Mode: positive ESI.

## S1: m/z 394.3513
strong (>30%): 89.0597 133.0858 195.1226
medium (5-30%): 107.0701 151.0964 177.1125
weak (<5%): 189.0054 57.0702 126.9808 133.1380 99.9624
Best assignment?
Ion C21H48NO5+, likely [M+NH4]+ of C21H44O5; structure open. Class: Organooxygen compounds. RT 504 s.
Candidates for C21H44O5 [M+NH4]+, with the chance of each: 13% 2-[2-[2-(2-tridecoxyethoxy)ethoxy]ethoxy]ethanol, CCCCCCCCCCCCCOCCOCCOCCOCCO | 6% 2-[2-[2-(2-tridecan-7-yloxyethoxy)ethoxy]ethoxy]ethanol, CCCCCCC(CCCCCC)OCCOCCOCCOCCO | 4% CCCCCCCCCCCC(C)OCCOCCOCCOCCO (in silico) | 77% none of these
Annotated peaks: 107.0701 = C4H11O3+ | 151.0964 = C6H15O4+ | 195.1226 = C8H19O5+ (C13H29N lost)

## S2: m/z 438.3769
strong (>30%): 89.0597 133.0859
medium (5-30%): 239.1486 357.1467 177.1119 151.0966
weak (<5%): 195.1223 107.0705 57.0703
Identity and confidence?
Ion C23H52NO6+, likely [M+NH4]+ of C23H48O6; structure open. Class: Organooxygen compounds. RT 503 s.
Candidates for C23H48O6 [M+NH4]+, with the chance of each: 30% 2-[2-[2-[2-(2-tridecoxyethoxy)ethoxy]ethoxy]ethoxy]ethanol, CCCCCCCCCCCCCOCCOCCOCCOCCOCCO | 70% none of these
Annotated peaks: 151.0966 = C6H15O4+ | 239.1486 = C10H23O6+ (C13H29N lost)

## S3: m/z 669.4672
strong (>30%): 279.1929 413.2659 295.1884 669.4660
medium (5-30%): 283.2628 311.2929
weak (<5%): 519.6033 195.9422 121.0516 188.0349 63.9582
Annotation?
No annotation. RT 504 s.

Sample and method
Organism: Felis chaus
Instrument: Q Exactive
Study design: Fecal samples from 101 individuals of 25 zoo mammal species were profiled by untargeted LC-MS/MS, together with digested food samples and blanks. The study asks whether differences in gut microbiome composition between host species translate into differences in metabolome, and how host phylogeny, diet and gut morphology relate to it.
Material: feces
Extract: 50% methanol
Method: LC-MS/MS, Q Exactive, DDA
Project: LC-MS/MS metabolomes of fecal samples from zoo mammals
